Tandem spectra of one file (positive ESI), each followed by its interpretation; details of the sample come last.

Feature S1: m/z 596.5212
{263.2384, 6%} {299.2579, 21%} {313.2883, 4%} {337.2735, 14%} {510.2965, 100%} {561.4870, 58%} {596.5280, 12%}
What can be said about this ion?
DG 15:0_18:2, C36H66O5, [M+NH4]+; diacylglycerol by its class-specific fragments. RT = 7.3 min.
Peak formulas, by exact mass: m/z 263.2384 C18H31O+ | m/z 299.2579 C18H35O3+ | m/z 313.2883 C23H37+ | m/z 337.2735 C21H37O3+ | m/z 561.4870 C36H65O4+ | m/z 596.5280 C36H70NO5+ (precursor)

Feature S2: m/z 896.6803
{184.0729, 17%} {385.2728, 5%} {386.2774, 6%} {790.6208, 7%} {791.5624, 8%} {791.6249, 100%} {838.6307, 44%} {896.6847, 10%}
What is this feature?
No confident match or formula. RT = 7.4 min

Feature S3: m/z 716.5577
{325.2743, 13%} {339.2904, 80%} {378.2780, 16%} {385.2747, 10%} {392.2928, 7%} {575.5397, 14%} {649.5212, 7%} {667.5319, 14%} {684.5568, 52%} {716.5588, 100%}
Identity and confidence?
C40H79NO7P+; most likely C40H78NO7P as [M+H]+. No structure assigned. (p = 0.98). RT = 7.5 min.
Peak formulas, by exact mass: m/z 325.2743 C20H37O3+ | m/z 339.2904 C21H39O3+ | m/z 385.2747 C25H37O3+ | m/z 575.5397 C38H71O3+ | m/z 667.5319 C39H74NO5P+• | m/z 716.5588 C40H79NO7P+ (precursor)

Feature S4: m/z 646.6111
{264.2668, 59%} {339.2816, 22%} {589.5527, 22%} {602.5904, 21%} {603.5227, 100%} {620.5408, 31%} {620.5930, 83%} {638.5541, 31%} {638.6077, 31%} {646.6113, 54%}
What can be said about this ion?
[M+H]+ of Cer 18:1;O2/24:2, C42H79NO3 (rule-based lipid annotation). RT = 7.7 min.
Peak formulas, by exact mass: m/z 589.5527 C39H73O3+ | m/z 602.5904 C40H76NO2+ | m/z 646.6113 C42H80NO3+ (precursor)

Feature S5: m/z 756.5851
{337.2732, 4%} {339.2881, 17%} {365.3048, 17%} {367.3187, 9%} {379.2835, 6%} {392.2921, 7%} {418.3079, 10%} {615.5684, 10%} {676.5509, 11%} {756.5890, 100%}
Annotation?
Composition C43H83NO7P+; not identified further. Likely class: Glycerophospholipids. (p = 0.95). RT = 7.8 min.
Peak formulas, by exact mass: m/z 337.2732 C21H37O3+ | m/z 339.2881 C21H39O3+ | m/z 365.3048 C23H41O3+ | m/z 379.2835 C23H39O4+ | m/z 392.2921 C20H43NO4P+ | m/z 418.3079 C22H45NO4P+ | m/z 615.5684 C41H75O3+ | m/z 756.5890 C43H83NO7P+ (precursor)

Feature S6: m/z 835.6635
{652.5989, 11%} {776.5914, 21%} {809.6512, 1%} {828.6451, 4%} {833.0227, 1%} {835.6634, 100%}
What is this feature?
Lipid SM 42:2;O2 (C47H93N2O6P, [M+Na]+); chains and positions are not fixed. (p = 0.95). RT = 7.8 min.
Peak formulas, by exact mass: m/z 776.5914 C44H84NNaO6P+ | m/z 835.6634 C47H93N2NaO6P+ (precursor)

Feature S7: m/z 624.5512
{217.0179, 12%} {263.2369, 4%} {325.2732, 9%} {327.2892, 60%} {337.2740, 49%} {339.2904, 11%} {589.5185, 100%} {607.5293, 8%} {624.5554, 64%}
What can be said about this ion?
[M+NH4]+ of DG 17:0_18:2, C38H70O5 (rule-based lipid annotation). Chain lengths come from the fragments; sn-positions and double-bond positions are open. RT = 7.8 min.
Peak formulas, by exact mass: m/z 263.2369 C18H31O+ | m/z 325.2732 C20H37O3+ | m/z 327.2892 C20H39O3+ | m/z 337.2740 C21H37O3+ | m/z 339.2904 C21H39O3+ | m/z 589.5185 C38H69O4+ | m/z 607.5293 C38H71O5+ | m/z 624.5554 C38H74NO5+ (precursor)

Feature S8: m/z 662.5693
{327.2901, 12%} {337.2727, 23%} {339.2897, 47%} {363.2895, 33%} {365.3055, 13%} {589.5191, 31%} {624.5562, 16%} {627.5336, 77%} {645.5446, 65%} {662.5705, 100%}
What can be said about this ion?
Composition C41H76NO5+; not identified further. Likely class: Glycerolipids. (p = 0.99). RT = 7.8 min.
Peak formulas, by exact mass: m/z 327.2901 C20H39O3+ | m/z 337.2727 C21H37O3+ | m/z 339.2897 C21H39O3+ | m/z 363.2895 C23H39O3+ | m/z 365.3055 C23H41O3+ | m/z 589.5191 C38H69O4+ | m/z 624.5562 C38H74NO5+ | m/z 627.5336 C41H71O4+ | m/z 645.5446 C41H73O5+ | m/z 662.5705 C41H76NO5+ (precursor)

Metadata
Organism or sample type: Rattus norvegicus
Preparation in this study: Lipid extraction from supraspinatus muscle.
Run details: health: rotator cuff tear; time: 0 days after surgery; material: supraspinatus muscle; setting: right shoulder
Title: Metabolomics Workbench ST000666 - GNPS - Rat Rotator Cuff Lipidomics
